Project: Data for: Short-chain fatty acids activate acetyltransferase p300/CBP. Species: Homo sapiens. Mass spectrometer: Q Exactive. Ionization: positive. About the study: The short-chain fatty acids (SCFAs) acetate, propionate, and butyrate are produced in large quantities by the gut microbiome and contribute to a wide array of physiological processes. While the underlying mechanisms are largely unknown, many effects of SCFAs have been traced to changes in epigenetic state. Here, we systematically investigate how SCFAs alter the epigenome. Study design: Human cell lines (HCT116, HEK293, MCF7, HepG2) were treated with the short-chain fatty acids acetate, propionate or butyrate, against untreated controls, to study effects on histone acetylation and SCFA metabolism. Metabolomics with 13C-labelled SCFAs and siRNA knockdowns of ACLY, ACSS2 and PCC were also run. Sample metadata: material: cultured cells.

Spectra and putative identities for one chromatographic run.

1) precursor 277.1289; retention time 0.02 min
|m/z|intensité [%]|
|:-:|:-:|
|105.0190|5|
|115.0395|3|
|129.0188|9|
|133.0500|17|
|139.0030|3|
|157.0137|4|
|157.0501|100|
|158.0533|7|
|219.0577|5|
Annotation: Putatively Triethyl citrate (C12H20O7, [M+H]+): CCOC(=O)CC(O)(CC(=O)OCC)C(=O)OCC.
Fragment ions: 133.0500: C5H9O4+ (C7H12O3 lost); 129.0188: C5H5O4+ (C7H16O3 lost); 115.0395: C5H7O3+ (C7H14O4 lost); 105.0190: C3H5O4+ (C9H16O3 lost)

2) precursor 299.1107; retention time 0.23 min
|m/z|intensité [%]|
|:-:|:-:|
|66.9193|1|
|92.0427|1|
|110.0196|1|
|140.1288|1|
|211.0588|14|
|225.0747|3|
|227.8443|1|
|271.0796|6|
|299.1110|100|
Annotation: [M+Na]+ of C12H20O7: Triethyl citrate, CCOC(=O)CC(O)(CC(=O)OCC)C(=O)OCC. Class: Carboxylic acids and derivatives. Confidence 0.91.
Chance of each structure for C12H20O7 [M+Na]+: Triethyl citrate, CCOC(=O)CC(O)(CC(=O)OCC)C(=O)OCC, p=0.91; something else, p=0.09
Fragment ions: 299.1110: C12H20NaO7+ (precursor); 271.0796: C10H16NaO7+ (C2H4 lost); 225.0747: C9H14NaO5+ (C3H6O2 lost); 211.0588: C8H12NaO5+ (C4H8O2 lost)

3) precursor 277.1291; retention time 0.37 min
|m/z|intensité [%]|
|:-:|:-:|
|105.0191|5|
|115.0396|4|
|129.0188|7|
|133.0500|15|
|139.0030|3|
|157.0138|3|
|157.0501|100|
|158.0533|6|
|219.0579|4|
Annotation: [M+H]+, C12H20O7, CCOC(=O)CC(O)(CC(=O)OCC)C(=O)OCC, Triethyl citrate [level 2]. Belongs to Carboxylic acids and derivatives.
Fragment ions: 133.0500: C5H9O4+ (C7H12O3 lost); 129.0188: C5H5O4+ (C7H16O3 lost); 115.0396: C5H7O3+ (C7H14O4 lost); 105.0191: C3H5O4+ (C9H16O3 lost)

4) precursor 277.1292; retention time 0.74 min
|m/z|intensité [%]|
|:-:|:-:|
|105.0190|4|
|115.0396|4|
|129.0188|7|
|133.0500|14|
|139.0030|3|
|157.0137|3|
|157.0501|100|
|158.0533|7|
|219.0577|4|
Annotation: Triethyl citrate, C12H20O7, [M+H]+, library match (level 2). SMILES CCOC(=O)CC(O)(CC(=O)OCC)C(=O)OCC.
Fragment ions: 133.0500: C5H9O4+ (C7H12O3 lost); 129.0188: C5H5O4+ (C7H16O3 lost); 115.0396: C5H7O3+ (C7H14O4 lost); 105.0190: C3H5O4+ (C9H16O3 lost)

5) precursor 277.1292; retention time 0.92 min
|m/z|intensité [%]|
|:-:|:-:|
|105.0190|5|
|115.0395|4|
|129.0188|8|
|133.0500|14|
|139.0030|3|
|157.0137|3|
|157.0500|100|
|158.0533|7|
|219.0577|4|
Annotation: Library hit: Triethyl citrate; C12H20O7; [M+H]+; O(CC)C(=O)C(O)(CC(=O)OCC)CC(=O)OCC.
Fragment ions: 133.0500: C5H9O4+ (C7H12O3 lost); 129.0188: C5H5O4+ (C7H16O3 lost); 115.0395: C5H7O3+ (C7H14O4 lost); 105.0190: C3H5O4+ (C9H16O3 lost)

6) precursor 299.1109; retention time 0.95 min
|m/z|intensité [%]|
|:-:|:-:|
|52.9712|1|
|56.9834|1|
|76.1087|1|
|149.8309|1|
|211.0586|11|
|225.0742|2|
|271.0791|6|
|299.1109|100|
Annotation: [M+Na]+ of C12H20O7: Triethyl citrate, CCOC(=O)CC(O)(CC(=O)OCC)C(=O)OCC. Class: Carboxylic acids and derivatives. Confidence 0.91.
Chance of each structure for C12H20O7 [M+Na]+: Triethyl citrate, CCOC(=O)CC(O)(CC(=O)OCC)C(=O)OCC, p=0.91; something else, p=0.09
Fragment ions: 299.1109: C12H20NaO7+ (precursor); 271.0791: C10H16NaO7+ (C2H4 lost); 225.0742: C9H14NaO5+ (C3H6O2 lost); 211.0586: C8H12NaO5+ (C4H8O2 lost)

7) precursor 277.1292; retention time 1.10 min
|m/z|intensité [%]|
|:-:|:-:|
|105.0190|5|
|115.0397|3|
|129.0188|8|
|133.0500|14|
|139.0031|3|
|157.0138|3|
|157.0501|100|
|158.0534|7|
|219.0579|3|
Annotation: Level 2: Triethyl citrate | C12H20O7 | [M+H]+ | CCOC(=O)CC(O)(CC(=O)OCC)C(=O)OCC.
Fragment ions: 133.0500: C5H9O4+ (C7H12O3 lost); 129.0188: C5H5O4+ (C7H16O3 lost); 115.0397: C5H7O3+ (C7H14O4 lost); 105.0190: C3H5O4+ (C9H16O3 lost)

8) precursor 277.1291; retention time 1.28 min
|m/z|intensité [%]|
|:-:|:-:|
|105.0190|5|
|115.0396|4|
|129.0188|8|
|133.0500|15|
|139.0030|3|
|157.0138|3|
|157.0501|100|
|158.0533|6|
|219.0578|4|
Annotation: Putatively Triethyl citrate (C12H20O7, [M+H]+): C(=O)(OCC)C(O)(CC(=O)OCC)CC(=O)OCC.
Fragment ions: 133.0500: C5H9O4+ (C7H12O3 lost); 129.0188: C5H5O4+ (C7H16O3 lost); 115.0396: C5H7O3+ (C7H14O4 lost); 105.0190: C3H5O4+ (C9H16O3 lost)

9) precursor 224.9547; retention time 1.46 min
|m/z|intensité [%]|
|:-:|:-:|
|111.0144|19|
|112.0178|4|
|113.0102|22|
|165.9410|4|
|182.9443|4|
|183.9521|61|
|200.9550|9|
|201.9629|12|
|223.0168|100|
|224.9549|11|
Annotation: Unassigned.

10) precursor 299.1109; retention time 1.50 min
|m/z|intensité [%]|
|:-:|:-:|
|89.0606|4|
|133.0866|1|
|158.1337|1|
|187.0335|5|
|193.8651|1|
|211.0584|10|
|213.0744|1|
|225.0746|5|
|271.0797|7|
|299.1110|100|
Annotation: Triethyl citrate, CCOC(=O)CC(O)(CC(=O)OCC)C(=O)OCC or a close isomer (C12H20O7, [M+Na]+). Confidence 0.91.
Chance of each structure for C12H20O7 [M+Na]+: Triethyl citrate, CCOC(=O)CC(O)(CC(=O)OCC)C(=O)OCC, p=0.47; something else, p=0.53
Fragment ions: 299.1110: C12H20NaO7+ (precursor); 271.0797: C10H16NaO7+ (C2H4 lost); 225.0746: C9H14NaO5+ (C3H6O2 lost); 213.0744: C8H14NaO5+ (C4H6O2 lost); 211.0584: C8H12NaO5+ (C4H8O2 lost); 133.0866: C6H13O3+ (C6H7NaO4 lost); 89.0606: C4H9O2+

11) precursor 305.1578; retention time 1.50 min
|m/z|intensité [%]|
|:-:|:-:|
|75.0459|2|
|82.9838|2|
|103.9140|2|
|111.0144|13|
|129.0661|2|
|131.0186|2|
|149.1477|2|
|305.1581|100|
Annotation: Unknown.

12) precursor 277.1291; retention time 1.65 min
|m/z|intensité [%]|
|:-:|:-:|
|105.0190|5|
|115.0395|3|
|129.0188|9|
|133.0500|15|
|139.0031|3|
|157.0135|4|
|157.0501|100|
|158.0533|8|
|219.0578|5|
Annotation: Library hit: Triethyl citrate; C12H20O7; [M+H]+; CCOC(=O)CC(O)(CC(=O)OCC)C(=O)OCC. Class: Carboxylic acids and derivatives.
Fragment ions: 133.0500: C5H9O4+ (C7H12O3 lost); 129.0188: C5H5O4+ (C7H16O3 lost); 115.0395: C5H7O3+ (C7H14O4 lost); 105.0190: C3H5O4+ (C9H16O3 lost)

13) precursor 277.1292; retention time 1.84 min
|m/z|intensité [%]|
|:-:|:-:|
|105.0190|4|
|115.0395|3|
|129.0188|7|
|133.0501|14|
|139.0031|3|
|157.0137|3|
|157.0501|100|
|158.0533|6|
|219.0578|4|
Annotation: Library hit: Triethyl citrate; C12H20O7; [M+H]+; CCOC(=O)CC(O)(CC(=O)OCC)C(=O)OCC.
Fragment ions: 133.0501: C5H9O4+ (C7H12O3 lost); 129.0188: C5H5O4+ (C7H16O3 lost); 115.0395: C5H7O3+ (C7H14O4 lost); 105.0190: C3H5O4+ (C9H16O3 lost)

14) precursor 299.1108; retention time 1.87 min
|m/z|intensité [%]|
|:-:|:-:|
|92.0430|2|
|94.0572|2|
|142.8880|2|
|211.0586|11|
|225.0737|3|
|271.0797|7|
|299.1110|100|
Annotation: [M+Na]+ of C12H20O7: Triethyl citrate, CCOC(=O)CC(O)(CC(=O)OCC)C(=O)OCC. Class: Carboxylic acids and derivatives. Confidence 0.91.
Chance of each structure for C12H20O7 [M+Na]+: Triethyl citrate, CCOC(=O)CC(O)(CC(=O)OCC)C(=O)OCC, p=0.91; something else, p=0.09
Fragment ions: 299.1110: C12H20NaO7+ (precursor); 271.0797: C10H16NaO7+ (C2H4 lost); 225.0737: C9H14NaO5+ (C3H6O2 lost); 211.0586: C8H12NaO5+ (C4H8O2 lost)

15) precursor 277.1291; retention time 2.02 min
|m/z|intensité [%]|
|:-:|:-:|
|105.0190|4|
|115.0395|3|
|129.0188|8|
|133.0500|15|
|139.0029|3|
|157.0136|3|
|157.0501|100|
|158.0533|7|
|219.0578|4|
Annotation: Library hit: Triethyl citrate; C12H20O7; [M+H]+; CCOC(=O)CC(O)(CC(=O)OCC)C(=O)OCC.
Fragment ions: 133.0500: C5H9O4+ (C7H12O3 lost); 129.0188: C5H5O4+ (C7H16O3 lost); 115.0395: C5H7O3+ (C7H14O4 lost); 105.0190: C3H5O4+ (C9H16O3 lost)

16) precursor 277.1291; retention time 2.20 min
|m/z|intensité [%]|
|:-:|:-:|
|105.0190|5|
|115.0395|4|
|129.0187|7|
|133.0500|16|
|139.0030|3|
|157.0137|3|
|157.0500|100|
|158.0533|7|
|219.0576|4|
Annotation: C12H20O7, seen as [M+H]+. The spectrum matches Triethyl citrate, CCOC(=O)CC(O)(CC(=O)OCC)C(=O)OCC (MSI level 2). Belongs to Carboxylic acids and derivatives.
Fragment ions: 133.0500: C5H9O4+ (C7H12O3 lost); 129.0187: C5H5O4+ (C7H16O3 lost); 115.0395: C5H7O3+ (C7H14O4 lost); 105.0190: C3H5O4+ (C9H16O3 lost)

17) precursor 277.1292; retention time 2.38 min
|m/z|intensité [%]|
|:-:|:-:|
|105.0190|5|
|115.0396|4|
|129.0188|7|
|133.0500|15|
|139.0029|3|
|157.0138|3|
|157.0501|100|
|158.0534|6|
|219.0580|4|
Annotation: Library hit: Triethyl citrate; C12H20O7; [M+H]+; CCOC(=O)CC(O)(CC(=O)OCC)C(=O)OCC. Compound class: Organic acids and derivatives > Carboxylic acids and derivatives.
Fragment ions: 133.0500: C5H9O4+ (C7H12O3 lost); 129.0188: C5H5O4+ (C7H16O3 lost); 115.0396: C5H7O3+ (C7H14O4 lost); 105.0190: C3H5O4+ (C9H16O3 lost)

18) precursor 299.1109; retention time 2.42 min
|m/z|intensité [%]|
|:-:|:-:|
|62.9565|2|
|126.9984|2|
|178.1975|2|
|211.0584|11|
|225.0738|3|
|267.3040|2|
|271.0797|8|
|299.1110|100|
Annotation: [M+Na]+ of C12H20O7: Triethyl citrate, CCOC(=O)CC(O)(CC(=O)OCC)C(=O)OCC. Confidence 0.90.
Chance of each structure for C12H20O7 [M+Na]+: Triethyl citrate, CCOC(=O)CC(O)(CC(=O)OCC)C(=O)OCC, p=0.90; something else, p=0.10
Fragment ions: 299.1110: C12H20NaO7+ (precursor); 271.0797: C10H16NaO7+ (C2H4 lost); 225.0738: C9H14NaO5+ (C3H6O2 lost); 211.0584: C8H12NaO5+ (C4H8O2 lost)

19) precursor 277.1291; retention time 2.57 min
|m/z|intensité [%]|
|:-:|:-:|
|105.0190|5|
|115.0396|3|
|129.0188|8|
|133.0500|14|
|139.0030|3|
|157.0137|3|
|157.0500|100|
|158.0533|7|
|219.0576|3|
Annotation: [M+H]+, C12H20O7, CCOC(=O)CC(O)(CC(=O)OCC)C(=O)OCC, Triethyl citrate [level 2]. Compound class: Organic acids and derivatives > Carboxylic acids and derivatives.
Fragment ions: 133.0500: C5H9O4+ (C7H12O3 lost); 129.0188: C5H5O4+ (C7H16O3 lost); 115.0396: C5H7O3+ (C7H14O4 lost); 105.0190: C3H5O4+ (C9H16O3 lost)

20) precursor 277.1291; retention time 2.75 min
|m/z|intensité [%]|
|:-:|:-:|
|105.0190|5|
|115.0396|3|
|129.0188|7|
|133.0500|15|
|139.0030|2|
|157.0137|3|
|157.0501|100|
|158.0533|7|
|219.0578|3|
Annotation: Triethyl citrate, C12H20O7, [M+H]+, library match (level 2). SMILES CCOC(=O)CC(O)(CC(=O)OCC)C(=O)OCC.
Fragment ions: 133.0500: C5H9O4+ (C7H12O3 lost); 129.0188: C5H5O4+ (C7H16O3 lost); 115.0396: C5H7O3+ (C7H14O4 lost); 105.0190: C3H5O4+ (C9H16O3 lost)
